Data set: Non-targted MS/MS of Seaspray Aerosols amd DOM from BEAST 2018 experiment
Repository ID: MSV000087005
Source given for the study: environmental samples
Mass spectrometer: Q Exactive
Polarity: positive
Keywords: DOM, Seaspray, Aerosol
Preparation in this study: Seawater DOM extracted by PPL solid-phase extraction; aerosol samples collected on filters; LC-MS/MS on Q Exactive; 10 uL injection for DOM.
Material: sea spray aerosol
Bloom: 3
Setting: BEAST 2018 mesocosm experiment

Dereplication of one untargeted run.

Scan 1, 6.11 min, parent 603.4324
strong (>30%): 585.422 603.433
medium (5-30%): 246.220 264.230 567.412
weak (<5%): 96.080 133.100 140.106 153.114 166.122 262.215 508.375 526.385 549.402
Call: Fragment formulas: 585.422 C35H57N2O5+, 264.230 C17H30NO+, 246.220 C17H28N+. Ion formula C35H59N2O6+; adduct and structure open.

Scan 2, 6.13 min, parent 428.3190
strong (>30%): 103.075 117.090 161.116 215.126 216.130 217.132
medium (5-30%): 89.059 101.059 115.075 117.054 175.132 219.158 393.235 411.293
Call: Ion C20H46NO8+, likely [M+NH4]+ of C20H42O8; structure open. Likely class: Glycerolipids.

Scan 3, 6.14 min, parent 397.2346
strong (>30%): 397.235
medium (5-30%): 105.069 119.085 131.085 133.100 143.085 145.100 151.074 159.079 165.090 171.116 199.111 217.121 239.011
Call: Fragments: 171.116 C13H15+, 151.074 C9H11O2+. Ion formula C25H33O4+; adduct and structure open.

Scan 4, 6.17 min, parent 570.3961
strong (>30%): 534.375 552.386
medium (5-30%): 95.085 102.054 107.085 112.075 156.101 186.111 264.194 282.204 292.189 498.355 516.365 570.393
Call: Main product ions: 552.386 C31H54NO7+, 534.375 C31H52NO6+, 186.111 C9H16NO3+. Ion C31H56NO8+, likely [M+H]+ of C31H55NO8; structure open.

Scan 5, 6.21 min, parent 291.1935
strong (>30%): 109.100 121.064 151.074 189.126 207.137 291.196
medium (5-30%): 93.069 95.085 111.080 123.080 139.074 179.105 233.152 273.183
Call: Unassigned.

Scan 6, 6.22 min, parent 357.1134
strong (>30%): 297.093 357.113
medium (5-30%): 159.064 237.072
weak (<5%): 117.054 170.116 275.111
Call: Main product ions: 297.093 C12H18NaO7+, 237.072 C10H14NaO5+, 159.064 C7H11O4+. Ion C14H22NaO9+, likely [M+Na]+ of C14H22O9; structure open.
Candidates for C14H22O9 [M+Na]+, with the chance of each: [2-acetyloxy-3-(2,3-diacetyloxypropoxy)propyl] acetate, CC(=O)OCC(COCC(COC(C)=O)OC(C)=O)OC(C)=O 43%; CC(=O)OCC(COC(C)=O)OCC(COC(C)=O)OC(C)=O 13%; CC(=O)OCC(COC(C)=O)OC(COC(C)=O)COC(C)=O 9%; something else 35%

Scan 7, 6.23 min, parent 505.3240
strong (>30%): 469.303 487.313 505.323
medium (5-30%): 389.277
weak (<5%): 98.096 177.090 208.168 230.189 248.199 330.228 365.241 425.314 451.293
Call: Peaks explained: 487.313 C28H43N2O5+, 469.303 C28H41N2O4+. Ion formula C28H45N2O6+; adduct and structure open.

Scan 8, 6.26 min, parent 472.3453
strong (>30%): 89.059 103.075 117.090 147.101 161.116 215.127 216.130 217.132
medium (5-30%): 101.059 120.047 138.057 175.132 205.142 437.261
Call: Main product ions: 215.127 C11H19O4+, 103.075 C5H11O2+, 89.059 C4H9O2+. Ion C22H50NO9+, likely [M+NH4]+ of C22H46O9; structure open. Likely class: Organooxygen compounds.

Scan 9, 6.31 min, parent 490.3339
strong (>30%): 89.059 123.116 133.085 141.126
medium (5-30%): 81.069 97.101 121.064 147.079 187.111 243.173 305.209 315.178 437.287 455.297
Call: Assigned ions: 141.126 C9H17O+, 133.085 C6H13O3+, 123.116 C9H15+, 89.059 C4H9O2+. Ion C25H48NO8+, likely [M+NH4]+ of C25H44O8; structure open.

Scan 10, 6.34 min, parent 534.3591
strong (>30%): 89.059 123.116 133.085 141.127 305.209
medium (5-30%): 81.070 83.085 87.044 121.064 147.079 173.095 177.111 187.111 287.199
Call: Peaks explained: 187.111 C13H15O+, 147.079 C10H11O+, 141.127 C9H17O+, 133.085 C6H13O3+, 123.116 C9H15+, 89.059 C4H9O2+. Ion C27H52NO9+, likely [M+NH4]+ of C27H48O9; structure open.

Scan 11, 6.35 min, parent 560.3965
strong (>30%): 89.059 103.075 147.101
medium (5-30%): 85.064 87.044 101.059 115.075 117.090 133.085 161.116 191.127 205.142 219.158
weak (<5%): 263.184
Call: Assigned ions: 103.075 C5H11O2+, 89.059 C4H9O2+. Ion C26H58NO11+, likely [M+NH4]+ of C26H54O11; structure open. Likely class: Organooxygen compounds.

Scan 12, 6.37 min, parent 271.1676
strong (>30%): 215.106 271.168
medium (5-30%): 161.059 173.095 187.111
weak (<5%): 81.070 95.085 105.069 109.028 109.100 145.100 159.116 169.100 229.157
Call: Main product ions: 229.157 C16H21O+, 215.106 C14H15O2+, 187.111 C13H15O+, 173.095 C12H13O+, 161.059 C10H9O2+, 145.100 C11H13+. Ion formula C18H23O2+; adduct and structure open.

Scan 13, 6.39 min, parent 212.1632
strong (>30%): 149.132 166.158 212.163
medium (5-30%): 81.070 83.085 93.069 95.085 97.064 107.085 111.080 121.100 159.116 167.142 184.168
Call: Fragment formulas: 166.158 C11H20N+, 149.132 C11H17+, 83.085 C6H11+. Ion formula C12H22NO2+; adduct and structure open.

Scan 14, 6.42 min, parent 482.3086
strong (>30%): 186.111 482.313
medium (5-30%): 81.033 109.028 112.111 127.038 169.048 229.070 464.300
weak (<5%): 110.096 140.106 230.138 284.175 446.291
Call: No confident match or formula.

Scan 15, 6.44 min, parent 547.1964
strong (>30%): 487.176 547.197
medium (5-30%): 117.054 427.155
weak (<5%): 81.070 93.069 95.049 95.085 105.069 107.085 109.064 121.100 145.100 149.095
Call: Ion C22H36NaO14+, likely [M+Na]+ of C22H36O14; structure open. Another ion of the same compound would help confirm this.

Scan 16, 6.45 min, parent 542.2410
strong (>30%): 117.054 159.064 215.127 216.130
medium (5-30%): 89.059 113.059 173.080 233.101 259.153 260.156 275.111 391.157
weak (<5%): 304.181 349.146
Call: Fragment formulas: 275.111 C12H19O7+, 233.101 C10H17O6+, 215.127 C11H19O4+, 159.064 C7H11O4+, 117.054 C5H9O3+, 89.059 C4H9O2+. Ion C22H40NO14+, likely [M+NH4]+ of C22H36O14; structure open. Likely class: Glycerolipids.

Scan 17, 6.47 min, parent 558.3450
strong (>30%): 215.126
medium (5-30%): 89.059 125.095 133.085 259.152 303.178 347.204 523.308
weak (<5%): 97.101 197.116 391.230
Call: Fragment formulas: 259.152 C13H23O5+, 215.126 C11H19O4+, 89.059 C4H9O2+. Ion C25H52NO12+, likely [M+NH4]+ of C25H48O12; structure open.
Candidates for C25H48O12 [M+NH4]+, with the chance of each: O=C(O)CCCCCCCC(=O)OCCOCCOCCOCCOCCOCCOCCOCCO (in silico) 13%; O=C(CCCCCCCC(=O)OCCOCCOCCOCCO)OCCOCCOCCOCCO (in silico) 9%; something else 78%

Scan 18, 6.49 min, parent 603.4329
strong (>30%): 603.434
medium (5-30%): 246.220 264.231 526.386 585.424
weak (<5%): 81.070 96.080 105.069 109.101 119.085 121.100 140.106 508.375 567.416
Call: Assigned ions: 585.424 C35H57N2O5+, 526.386 C33H52NO4+, 264.231 C17H30NO+, 246.220 C17H28N+. Ion formula C35H59N2O6+; adduct and structure open.

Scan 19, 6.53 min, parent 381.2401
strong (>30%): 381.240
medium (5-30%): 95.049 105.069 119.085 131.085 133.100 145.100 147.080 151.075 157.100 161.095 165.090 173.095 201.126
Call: Ion formula C25H33O3+; adduct and structure open.

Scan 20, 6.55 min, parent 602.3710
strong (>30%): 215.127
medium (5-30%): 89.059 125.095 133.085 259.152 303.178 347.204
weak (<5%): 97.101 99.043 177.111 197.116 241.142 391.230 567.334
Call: Fragment formulas: 303.178 C15H27O6+, 259.152 C13H23O5+, 215.127 C11H19O4+, 89.059 C4H9O2+. Ion C27H56NO13+, likely [M+NH4]+ of C27H52O13; structure open.
Candidates for C27H52O13 [M+NH4]+, with the chance of each: O=C(O)CCCCCCCC(=O)OCCOCCOCCOCCOCCOCCOCCOCCOCCO (in silico) 15%; O=C(CCCCCCCC(=O)OCCOCCOCCOCCOCCO)OCCOCCOCCOCCO (in silico) 7%; something else 78%

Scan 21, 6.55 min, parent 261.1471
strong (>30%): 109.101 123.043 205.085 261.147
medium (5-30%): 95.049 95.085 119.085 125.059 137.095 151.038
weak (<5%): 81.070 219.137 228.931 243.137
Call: Peaks explained: 205.085 C12H13O3+, 123.043 C7H7O2+. Ion formula C16H21O3+; adduct and structure open.

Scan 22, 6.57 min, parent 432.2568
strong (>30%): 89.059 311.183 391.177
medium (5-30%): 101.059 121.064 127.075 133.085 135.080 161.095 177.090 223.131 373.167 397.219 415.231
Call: Assigned ions: 311.183 C17H27O5+, 161.095 C11H13O+, 127.075 C7H11O2+, 89.059 C4H9O2+. Ion C21H38NO8+, likely [M+NH4]+ of C21H34O8; structure open.

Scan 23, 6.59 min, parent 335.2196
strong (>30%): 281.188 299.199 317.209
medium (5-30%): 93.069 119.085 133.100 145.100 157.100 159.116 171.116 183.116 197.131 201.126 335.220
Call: Main product ions: 317.209 C20H29O3+, 299.199 C20H27O2+, 281.188 C20H25O+, 157.100 C12H13+, 145.100 C11H13+, 119.085 C9H11+. Ion formula C20H31O4+; adduct and structure open.

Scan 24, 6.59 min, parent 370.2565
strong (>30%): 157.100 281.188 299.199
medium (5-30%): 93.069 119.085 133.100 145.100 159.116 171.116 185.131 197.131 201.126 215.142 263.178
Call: Fragment formulas: 299.199 C20H27O2+, 281.188 C20H25O+, 157.100 C12H13+, 145.100 C11H13+. Best ion formula, uncertain: C20H36NO5+.

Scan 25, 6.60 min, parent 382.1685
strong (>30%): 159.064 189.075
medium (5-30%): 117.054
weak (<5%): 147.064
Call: Ion C15H28NO10+, likely [M+NH4]+ of C15H24O10; structure open.
Candidates for C15H24O10 [M+NH4]+, with the chance of each: CC(=O)OCC(COC(C)=O)OCOC(COC(C)=O)COC(C)=O (in silico) 6%; CC(=O)OCC(COCOCC(COC(C)=O)OC(C)=O)OC(C)=O (in silico) 4%; something else 90%

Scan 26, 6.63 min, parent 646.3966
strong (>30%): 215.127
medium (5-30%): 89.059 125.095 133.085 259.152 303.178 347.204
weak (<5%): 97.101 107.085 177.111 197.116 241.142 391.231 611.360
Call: Main product ions: 215.127 C11H19O4+, 89.059 C4H9O2+. Ion C29H60NO14+, likely [M+NH4]+ of C29H56O14; structure open.
Candidates for C29H56O14 [M+NH4]+, with the chance of each: O=C(O)CCCCCCCC(=O)OCCOCCOCCOCCOCCOCCOCCOCCOCCOCCO (in silico) 16%; something else 84%

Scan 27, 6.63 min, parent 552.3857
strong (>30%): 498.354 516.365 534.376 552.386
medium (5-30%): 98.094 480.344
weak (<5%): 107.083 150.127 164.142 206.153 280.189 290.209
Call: Fragments: 534.376 C31H52NO6+, 516.365 C31H50NO5+, 498.354 C31H48NO4+, 480.344 C31H46NO3+, 206.153 C13H20NO+. Ion formula C31H54NO7+; adduct and structure open.

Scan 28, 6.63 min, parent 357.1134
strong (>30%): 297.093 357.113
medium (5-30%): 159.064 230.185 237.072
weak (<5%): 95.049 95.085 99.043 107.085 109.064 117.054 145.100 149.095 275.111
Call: Fragments: 297.093 C12H18NaO7+, 159.064 C7H11O4+. Ion C14H22NaO9+, likely [M+Na]+ of C14H22O9; structure open.
Candidates for C14H22O9 [M+Na]+, with the chance of each: [2-acetyloxy-3-(2,3-diacetyloxypropoxy)propyl] acetate, CC(=O)OCC(COCC(COC(C)=O)OC(C)=O)OC(C)=O 43%; CC(=O)OCC(COC(C)=O)OCC(COC(C)=O)OC(C)=O 13%; CC(=O)OCC(COC(C)=O)OC(COC(C)=O)COC(C)=O 9%; something else 35%

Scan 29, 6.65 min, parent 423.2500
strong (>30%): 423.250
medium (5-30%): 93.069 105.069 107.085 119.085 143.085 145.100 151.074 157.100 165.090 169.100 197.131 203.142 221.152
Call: Fragment formulas: 157.100 C12H13+, 151.074 C9H11O2+, 145.100 C11H13+. Ion formula C27H35O4+; adduct and structure open.

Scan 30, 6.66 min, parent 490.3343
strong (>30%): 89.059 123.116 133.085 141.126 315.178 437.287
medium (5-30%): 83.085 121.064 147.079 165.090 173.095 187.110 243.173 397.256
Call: Assigned ions: 437.287 C25H41O6+, 315.178 C16H27O6+, 141.126 C9H17O+, 133.085 C6H13O3+, 123.116 C9H15+, 89.059 C4H9O2+. Ion C25H48NO8+, likely [M+NH4]+ of C25H44O8; structure open.
